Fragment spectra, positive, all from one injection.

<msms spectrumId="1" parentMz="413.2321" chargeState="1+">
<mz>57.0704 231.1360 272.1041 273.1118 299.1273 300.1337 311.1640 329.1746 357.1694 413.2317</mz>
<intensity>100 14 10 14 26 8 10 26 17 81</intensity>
<ion>"C4H9+" "" "C16H16O4+•" "C16H17O4+" "C18H19O4+" "" "C20H23O3+" "C20H25O4+ loss of C5H8O" "C21H25O5+ loss of C4H8" "precursor"</ion>
</msms>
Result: Composition C25H33O5+; not identified further. Retention 4.7 min.

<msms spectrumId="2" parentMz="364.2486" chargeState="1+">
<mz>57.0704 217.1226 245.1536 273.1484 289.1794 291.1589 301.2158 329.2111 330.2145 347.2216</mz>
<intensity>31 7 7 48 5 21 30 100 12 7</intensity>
<ion>"C4H9+" "C14H17O2+" "C16H21O2+" "" "C18H25O3+ loss of C3H9NO" "C17H23O4+ loss of C4H11N" "C20H29O2+ loss of CH5NO2" "C21H29O3+ loss of H2O + NH3" "" "C21H31O4+ loss of NH3"</ion>
</msms>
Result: Likely formula C21H30O4 ([M+NH4]+, ion C21H34NO4+). Retention 4.7 min.

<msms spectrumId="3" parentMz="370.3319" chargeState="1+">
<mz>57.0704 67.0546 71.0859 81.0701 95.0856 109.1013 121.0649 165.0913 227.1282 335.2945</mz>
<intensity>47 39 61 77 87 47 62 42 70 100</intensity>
<ion>"C4H9+" "C5H7+" "C5H11+" "C6H9+" "C7H11+" "C8H13+" "C8H9O+" "C10H13O2+" "" "C22H39O2+ loss of H2O + NH3"</ion>
</msms>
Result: Composition C22H44NO3+; not identified further. Retention 4.8 min.

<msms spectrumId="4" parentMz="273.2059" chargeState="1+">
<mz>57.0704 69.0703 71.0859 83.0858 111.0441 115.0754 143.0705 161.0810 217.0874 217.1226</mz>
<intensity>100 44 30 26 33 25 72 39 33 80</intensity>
<ion>"C4H9+" "C5H9+" "C5H11+" "C6H11+" "C6H7O2+" "C6H11O2+" "C7H11O3+" "C7H13O4+" "" ""</ion>
</msms>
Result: Likely formula C15H28O4 ([M+H]+, ion C15H29O4+). Retention 4.8 min.

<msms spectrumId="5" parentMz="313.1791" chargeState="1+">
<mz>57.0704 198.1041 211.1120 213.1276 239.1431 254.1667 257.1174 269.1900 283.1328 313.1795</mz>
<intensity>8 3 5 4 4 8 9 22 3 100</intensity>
<ion>"C4H9+" "C14H14O+•" "C15H15O+" "C15H17O+" "C17H19O+ loss of C3H6O2" "C18H22O+•" "C16H17O3+ loss of C4H8" "C19H25O+ loss of CO2" "C18H19O3+ loss of C2H6" "precursor"</ion>
</msms>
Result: Composition C20H25O3+; not identified further. Retention 4.8 min.

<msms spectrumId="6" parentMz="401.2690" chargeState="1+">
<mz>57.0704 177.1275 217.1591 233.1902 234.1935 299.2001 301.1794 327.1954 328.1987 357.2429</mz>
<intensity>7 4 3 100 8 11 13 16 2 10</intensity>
<ion>"C4H9+" "" "" "C16H25O+" "" "C20H27O2+" "C19H25O3+" "C21H27O3+ loss of C4H10O" "" "C23H33O3+ loss of C2H4O"</ion>
</msms>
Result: Likely formula C25H36O4 ([M+H]+, ion C25H37O4+). Retention 4.9 min.

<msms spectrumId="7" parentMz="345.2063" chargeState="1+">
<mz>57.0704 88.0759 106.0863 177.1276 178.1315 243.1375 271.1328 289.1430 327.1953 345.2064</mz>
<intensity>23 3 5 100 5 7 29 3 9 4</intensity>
<ion>"C4H9+" "" "" "C12H17O+" "" "C16H19O2+" "C17H19O3+ loss of C4H10O" "" "C21H27O3+ loss of H2O" "precursor"</ion>
</msms>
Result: Composition C21H29O4+; not identified further. Retention 4.9 min.

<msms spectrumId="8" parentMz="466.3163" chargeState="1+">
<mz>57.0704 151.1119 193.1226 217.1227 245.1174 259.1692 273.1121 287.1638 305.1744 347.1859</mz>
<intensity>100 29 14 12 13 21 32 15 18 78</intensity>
<ion>"C4H9+" "C10H15O+" "C12H17O2+" "C14H17O2+" "C15H17O3+" "C17H23O2+" "" "" "C18H25O4+" ""</ion>
</msms>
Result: Likely formula C26H40O6 ([M+NH4]+, ion C26H44NO6+). Retention 4.9 min.

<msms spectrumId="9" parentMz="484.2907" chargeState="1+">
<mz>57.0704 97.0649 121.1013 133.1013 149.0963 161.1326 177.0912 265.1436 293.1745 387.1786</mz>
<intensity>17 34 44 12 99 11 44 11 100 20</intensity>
<ion>"C4H9+" "C6H9O+" "C9H13+" "C10H13+" "C10H13O+" "C12H17+" "C11H13O2+" "C15H21O4+" "C17H25O4+" ""</ion>
</msms>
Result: Likely formula C25H38O8 ([M+NH4]+, ion C25H42NO8+). Retention 4.9 min.

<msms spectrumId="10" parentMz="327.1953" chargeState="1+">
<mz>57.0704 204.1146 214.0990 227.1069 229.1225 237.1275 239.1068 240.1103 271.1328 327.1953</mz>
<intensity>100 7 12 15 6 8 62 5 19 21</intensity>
<ion>"C4H9+" "" "C14H14O2+•" "C15H15O2+" "C15H17O2+ loss of C6H10O" "C17H17O+ loss of C4H10O2" "C16H15O2+ loss of C5H12O" "" "C17H19O3+ loss of C4H8" "precursor"</ion>
</msms>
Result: Composition C21H27O3+; not identified further. Retention 4.9 min.

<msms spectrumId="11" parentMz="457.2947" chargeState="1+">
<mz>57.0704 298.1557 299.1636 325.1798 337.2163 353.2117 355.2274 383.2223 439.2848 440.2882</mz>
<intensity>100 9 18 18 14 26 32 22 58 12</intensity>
<ion>"C4H9+" "" "C19H23O3+" "C21H25O3+" "C23H29O2+" "C23H29O3+" "C23H31O3+" "C24H31O4+ loss of C4H10O" "C28H39O4+ loss of H2O" ""</ion>
</msms>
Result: Composition C28H41O5+; not identified further. Retention 5.0 min.

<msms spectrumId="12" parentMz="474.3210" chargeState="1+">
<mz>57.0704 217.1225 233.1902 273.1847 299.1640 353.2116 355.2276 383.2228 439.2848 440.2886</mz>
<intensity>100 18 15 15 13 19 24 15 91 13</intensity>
<ion>"C4H9+" "C14H17O2+" "C16H25O+" "C18H25O2+" "C19H23O3+" "" "C23H31O3+" "" "C28H39O4+ loss of H2O + NH3" ""</ion>
</msms>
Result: Likely formula C28H40O5 ([M+NH4]+, ion C28H44NO5+). Retention 5.0 min.

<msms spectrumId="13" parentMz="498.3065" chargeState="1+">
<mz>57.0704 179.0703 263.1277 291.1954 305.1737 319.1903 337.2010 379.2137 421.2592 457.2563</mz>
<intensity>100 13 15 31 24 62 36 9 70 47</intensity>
<ion>"C4H9+" "C10H11O3+" "C15H19O4+" "C18H27O3+" "C18H25O4+" "C19H27O4+" "C19H29O5+" "C21H31O6+" "C24H37O6+ loss of C2H7NO2" ""</ion>
</msms>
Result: Likely formula C26H40O8 ([M+NH4]+, ion C26H44NO8+). Retention 5.0 min.

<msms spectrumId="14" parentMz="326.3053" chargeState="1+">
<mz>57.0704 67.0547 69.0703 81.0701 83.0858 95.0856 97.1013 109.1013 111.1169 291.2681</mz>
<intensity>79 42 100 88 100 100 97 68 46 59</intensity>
<ion>"C4H9+" "C5H7+" "C5H9+" "C6H9+" "C6H11+" "C7H11+" "C7H13+" "C8H13+" "C8H15+" "C20H35O+ loss of H2O + NH3"</ion>
</msms>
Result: Composition C20H40NO2+; not identified further. Retention 5.0 min.

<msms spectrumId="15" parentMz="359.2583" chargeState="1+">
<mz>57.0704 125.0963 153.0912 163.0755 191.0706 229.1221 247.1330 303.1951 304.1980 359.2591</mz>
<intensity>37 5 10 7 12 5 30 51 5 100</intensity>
<ion>"C4H9+" "C8H13O+" "C9H13O2+" "C10H11O2+" "C11H11O3+" "C15H17O2+" "C15H19O3+" "C19H27O3+ loss of C4H8" "" "precursor"</ion>
</msms>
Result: Likely formula C23H34O3 ([M+H]+, ion C23H35O3+). Retention 5.1 min.

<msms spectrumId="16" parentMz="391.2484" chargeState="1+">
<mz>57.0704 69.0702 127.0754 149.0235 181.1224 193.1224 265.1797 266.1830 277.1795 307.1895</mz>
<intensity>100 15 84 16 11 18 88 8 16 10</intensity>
<ion>"C4H9+" "C5H9+" "C7H11O2+" "C8H5O3+" "C11H17O2+" "C12H17O2+" "C16H25O3+" "" "C17H25O3+" "C18H27O4+ loss of C5H8O"</ion>
</msms>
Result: Likely formula C23H34O5 ([M+H]+, ion C23H35O5+). Retention 5.1 min.

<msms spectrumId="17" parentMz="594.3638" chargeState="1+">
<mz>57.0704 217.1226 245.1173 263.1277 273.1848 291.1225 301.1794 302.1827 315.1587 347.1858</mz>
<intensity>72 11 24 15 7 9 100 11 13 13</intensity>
<ion>"C4H9+" "C14H17O2+" "C15H17O3+" "C15H19O4+" "C18H25O2+" "C16H19O5+" "C19H25O3+" "" "C19H23O4+" "C20H27O5+"</ion>
</msms>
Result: Likely formula C32H48O9 ([M+NH4]+, ion C32H52NO9+). Retention 5.1 min.

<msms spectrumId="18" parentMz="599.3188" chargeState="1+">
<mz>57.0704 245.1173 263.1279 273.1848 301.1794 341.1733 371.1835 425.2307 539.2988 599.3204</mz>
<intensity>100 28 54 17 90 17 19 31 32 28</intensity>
<ion>"C4H9+" "C15H17O3+" "C15H19O4+" "C18H25O2+" "" "" "" "" "C30H44NaO7+ loss of C2H4O2" "precursor"</ion>
</msms>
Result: Likely formula C32H48O9 ([M+Na]+, ion C32H48NaO9+). Retention 5.1 min.

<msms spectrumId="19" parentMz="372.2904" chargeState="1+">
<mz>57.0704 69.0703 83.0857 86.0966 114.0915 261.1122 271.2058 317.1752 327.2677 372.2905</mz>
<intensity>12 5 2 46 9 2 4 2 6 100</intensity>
<ion>"C4H9+" "C5H9+" "" "C5H12N+" "C6H12NO+" "" "C19H27O+" "" "C23H35O+ loss of CH3NO" "precursor"</ion>
</msms>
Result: Composition C24H38NO2+; not identified further. Retention 5.1 min.

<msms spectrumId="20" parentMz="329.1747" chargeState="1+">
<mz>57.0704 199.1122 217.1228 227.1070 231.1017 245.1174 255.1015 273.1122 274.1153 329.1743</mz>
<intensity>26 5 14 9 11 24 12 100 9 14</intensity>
<ion>"C4H9+" "C14H15O+" "C14H17O2+" "C15H15O2+" "C14H15O3+ loss of C6H10O" "C15H17O3+ loss of C5H8O" "C16H15O3+ loss of C4H10O" "C16H17O4+ loss of C4H8" "" "precursor"</ion>
</msms>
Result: Composition C20H25O4+; not identified further. Retention 5.1 min.

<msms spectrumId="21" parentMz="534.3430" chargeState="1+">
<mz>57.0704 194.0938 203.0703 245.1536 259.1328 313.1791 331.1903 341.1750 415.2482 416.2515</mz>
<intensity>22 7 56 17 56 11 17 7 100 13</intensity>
<ion>"C4H9+" "" "C12H11O3+" "C16H21O2+" "C16H19O3+" "C20H25O3+" "C20H27O4+" "" "C25H35O5+" ""</ion>
</msms>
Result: Likely formula C30H44O7 ([M+NH4]+, ion C30H48NO7+). Retention 5.2 min.

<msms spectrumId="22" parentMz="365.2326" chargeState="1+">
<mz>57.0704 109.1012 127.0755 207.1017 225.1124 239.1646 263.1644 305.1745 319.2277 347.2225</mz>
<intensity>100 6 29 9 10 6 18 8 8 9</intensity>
<ion>"C4H9+" "C8H13+" "C7H11O2+" "C12H15O3+" "C12H17O4+" "C14H23O3+" "C16H23O3+" "C18H25O4+ loss of C3H8O" "C20H31O3+ loss of CH2O2" "C21H31O4+ loss of H2O"</ion>
</msms>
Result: Likely formula C21H32O5 ([M+H]+, ion C21H33O5+). Retention 5.2 min.
Structure candidates for C21H32O5 [M+H]+, most likely first: CCC(C)C(=O)C1C(=O)C(CC=C(C)C)C(O)(C(=O)CCC(C)C)C1=O 0.39 | CC(C)=CCC1C(=O)C(C(=O)CC(C)C)C(=O)C1(O)C(=O)CCC(C)C 0.21 | CCC(C)C(=O)C1C(=O)C(CC=C(C)C)C(=O)C(O)(CCC(C)C)C1=O 0.04 | something else 0.36

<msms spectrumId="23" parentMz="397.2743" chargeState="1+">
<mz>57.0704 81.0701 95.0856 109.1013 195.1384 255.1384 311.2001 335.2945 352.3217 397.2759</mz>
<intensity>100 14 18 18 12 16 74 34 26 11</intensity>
<ion>"C4H9+" "C6H9+" "C7H11+" "C8H13+" "C12H19O2+" "C17H19O2+" "C21H27O2+ loss of C5H10O" "" "" "precursor"</ion>
</msms>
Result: Composition C26H37O3+; not identified further. Retention 5.2 min.

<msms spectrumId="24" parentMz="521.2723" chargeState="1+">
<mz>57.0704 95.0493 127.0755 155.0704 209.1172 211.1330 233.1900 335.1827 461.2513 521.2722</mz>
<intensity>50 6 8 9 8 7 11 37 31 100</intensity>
<ion>"C4H9+" "C6H7O+" "C7H11O2+" "C8H11O3+" "C12H17O3+" "C12H19O3+" "C16H25O+" "C17H28NaO5+" "C24H38NaO7+ loss of C2H4O2" "precursor"</ion>
</msms>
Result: Likely formula C26H42O9 ([M+Na]+, ion C26H42NaO9+). Retention 5.2 min.

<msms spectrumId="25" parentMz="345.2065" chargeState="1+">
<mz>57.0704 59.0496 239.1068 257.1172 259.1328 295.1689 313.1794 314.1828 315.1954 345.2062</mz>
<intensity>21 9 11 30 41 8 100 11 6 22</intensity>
<ion>"C4H9+" "C3H7O+" "" "C16H17O3+ loss of C5H12O" "C16H19O3+ loss of C5H10O" "C20H23O2+ loss of CH6O2" "C20H25O3+ loss of CH4O" "" "C20H27O3+ loss of CH2O" "precursor"</ion>
</msms>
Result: Composition C21H29O4+; not identified further. Retention 5.3 min.

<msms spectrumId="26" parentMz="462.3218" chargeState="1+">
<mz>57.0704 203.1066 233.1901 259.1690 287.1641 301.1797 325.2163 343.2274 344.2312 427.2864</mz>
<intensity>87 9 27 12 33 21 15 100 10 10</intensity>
<ion>"C4H9+" "C13H15O2+" "C16H25O+" "C17H23O2+" "C18H23O3+" "C19H25O3+" "" "C22H31O3+" "" "C27H39O4+ loss of H2O + NH3"</ion>
</msms>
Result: Likely formula C27H40O5 ([M+NH4]+, ion C27H44NO5+). Retention 5.3 min.

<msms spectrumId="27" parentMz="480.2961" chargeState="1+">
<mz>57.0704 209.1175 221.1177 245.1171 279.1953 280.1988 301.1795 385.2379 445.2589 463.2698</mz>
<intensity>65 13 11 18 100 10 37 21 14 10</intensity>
<ion>"C4H9+" "C12H17O3+" "C13H17O3+" "C15H17O3+" "C17H27O3+" "" "C19H25O3+" "C24H33O4+ loss of C2H9NO3" "C26H37O6+ loss of H2O + NH3" "C26H39O7+ loss of NH3"</ion>
</msms>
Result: Likely formula C26H38O7 ([M+NH4]+, ion C26H42NO7+). Retention 5.4 min.

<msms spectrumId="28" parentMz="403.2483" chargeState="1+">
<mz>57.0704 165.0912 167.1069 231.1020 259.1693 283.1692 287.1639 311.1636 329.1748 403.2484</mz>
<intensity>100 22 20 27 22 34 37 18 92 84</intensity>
<ion>"C4H9+" "C10H13O2+" "C10H15O2+" "C14H15O3+" "C17H23O2+" "C19H23O2+" "C18H23O3+" "" "C20H25O4+ loss of C4H10O" "precursor"</ion>
</msms>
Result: Composition C24H35O5+; not identified further. Retention 5.4 min.

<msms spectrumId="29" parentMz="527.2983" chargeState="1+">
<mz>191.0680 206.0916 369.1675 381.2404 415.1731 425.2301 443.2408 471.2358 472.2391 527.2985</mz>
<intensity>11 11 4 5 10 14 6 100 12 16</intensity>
<ion>"C9H12NaO3+" "" "C20H26NaO5+" "C23H34NaO3+" "C21H28NaO7+" "" "" "C25H36NaO7+ loss of C4H8" "" "precursor"</ion>
</msms>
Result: Likely formula C29H44O7 ([M+Na]+, ion C29H44NaO7+). Retention 5.4 min.

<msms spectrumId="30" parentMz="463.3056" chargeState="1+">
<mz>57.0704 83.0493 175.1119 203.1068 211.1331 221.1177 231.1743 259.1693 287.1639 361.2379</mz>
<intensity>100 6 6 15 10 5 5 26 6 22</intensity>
<ion>"C4H9+" "C5H7O+" "C12H15O+" "C13H15O2+" "C12H19O3+" "C13H17O3+" "C16H23O+" "C17H23O2+" "C18H23O3+" "C22H33O4+"</ion>
</msms>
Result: Composition C27H43O6+; not identified further. This ion alone may not settle the call. Retention 5.4 min.

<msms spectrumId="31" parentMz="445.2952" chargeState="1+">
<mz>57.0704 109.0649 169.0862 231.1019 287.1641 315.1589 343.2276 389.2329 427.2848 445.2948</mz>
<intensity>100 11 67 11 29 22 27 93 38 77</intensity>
<ion>"C4H9+" "C7H9O+" "C9H13O3+" "C14H15O3+" "C18H23O3+" "C19H23O4+" "C22H31O3+" "C23H33O5+ loss of C4H8" "C27H39O4+ loss of H2O" "precursor"</ion>
</msms>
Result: Composition C27H41O5+; not identified further. Retention 5.4 min.

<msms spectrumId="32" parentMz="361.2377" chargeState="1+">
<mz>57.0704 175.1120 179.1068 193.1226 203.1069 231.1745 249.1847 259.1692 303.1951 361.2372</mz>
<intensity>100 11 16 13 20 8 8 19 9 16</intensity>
<ion>"C4H9+" "C12H15O+" "C11H15O2+" "C12H17O2+" "C13H15O2+" "C16H23O+" "C16H25O2+" "C17H23O2+" "C19H27O3+ loss of C3H6O" "precursor"</ion>
</msms>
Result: Composition C22H33O4+; not identified further. Co-elutes with scan 30, which gives this ion as a fragment: possibly formed in the source. Retention 5.4 min.

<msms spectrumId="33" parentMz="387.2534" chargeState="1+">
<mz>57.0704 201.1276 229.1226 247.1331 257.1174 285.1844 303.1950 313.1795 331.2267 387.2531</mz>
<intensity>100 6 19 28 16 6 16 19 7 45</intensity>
<ion>"C4H9+" "C14H17O+" "C15H17O2+" "C15H19O3+" "C16H17O3+" "C19H25O2+" "C19H27O3+ loss of C5H8O" "C20H25O3+ loss of C4H10O" "C21H31O3+ loss of C3H4O" "precursor"</ion>
</msms>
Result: Composition C24H35O4+; not identified further. Retention 5.5 min.

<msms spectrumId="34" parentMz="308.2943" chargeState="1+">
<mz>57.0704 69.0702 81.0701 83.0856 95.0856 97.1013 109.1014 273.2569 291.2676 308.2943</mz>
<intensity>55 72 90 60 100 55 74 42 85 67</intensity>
<ion>"C4H9+" "C5H9+" "C6H9+" "C6H11+" "C7H11+" "C7H13+" "C8H13+" "C20H33+ loss of H2O + NH3" "C20H35O+ loss of NH3" "precursor"</ion>
</msms>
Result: Composition C20H38NO+; not identified further. Retention 5.5 min.

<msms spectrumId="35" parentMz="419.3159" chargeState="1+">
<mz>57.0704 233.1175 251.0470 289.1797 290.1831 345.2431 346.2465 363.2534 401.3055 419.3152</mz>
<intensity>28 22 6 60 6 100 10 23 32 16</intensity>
<ion>"C4H9+" "C14H17O3+" "" "C18H25O3+" "" "C22H33O3+ loss of C4H10O" "" "C22H35O4+ loss of C4H8" "C26H41O3+ loss of H2O" "precursor"</ion>
</msms>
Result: Composition C26H43O4+; not identified further. Retention 5.5 min.

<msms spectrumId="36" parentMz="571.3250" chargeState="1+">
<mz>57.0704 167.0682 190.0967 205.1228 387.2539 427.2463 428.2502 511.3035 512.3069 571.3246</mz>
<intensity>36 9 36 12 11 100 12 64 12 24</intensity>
<ion>"C4H9+" "C7H12NaO3+" "" "C13H17O2+" "C24H35O4+" "" "" "C29H44NaO6+ loss of C2H4O2" "" "precursor"</ion>
</msms>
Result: Likely formula C31H48O8 ([M+Na]+, ion C31H48NaO8+). Retention 5.5 min.

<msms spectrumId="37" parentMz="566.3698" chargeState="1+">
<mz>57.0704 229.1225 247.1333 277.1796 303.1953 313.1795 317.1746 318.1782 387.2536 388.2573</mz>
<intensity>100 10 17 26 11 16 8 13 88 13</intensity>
<ion>"C4H9+" "C15H17O2+" "C15H19O3+" "C17H25O3+" "C19H27O3+" "" "C19H25O4+" "" "C24H35O4+" ""</ion>
</msms>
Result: Likely formula C31H48O8 ([M+NH4]+, ion C31H52NO8+). This ion alone may not settle the call. Retention 5.5 min.

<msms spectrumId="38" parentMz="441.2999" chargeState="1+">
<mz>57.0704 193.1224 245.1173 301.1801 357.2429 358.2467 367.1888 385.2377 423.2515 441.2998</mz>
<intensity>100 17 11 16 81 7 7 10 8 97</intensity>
<ion>"C4H9+" "C12H17O2+" "C15H17O3+" "C19H25O3+" "" "" "" "C22H34NaO4+ loss of C4H8" "" "precursor"</ion>
</msms>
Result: Composition C26H42NaO4+; not identified further. This ion alone may not settle the call. Retention 5.5 min.

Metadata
Source given for the study: environmental samples
Mass spectrometer: Q Exactive
Preparation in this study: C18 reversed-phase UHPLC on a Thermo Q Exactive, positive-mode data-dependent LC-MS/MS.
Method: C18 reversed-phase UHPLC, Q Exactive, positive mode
Dataset: EMP 500 Metabolomics
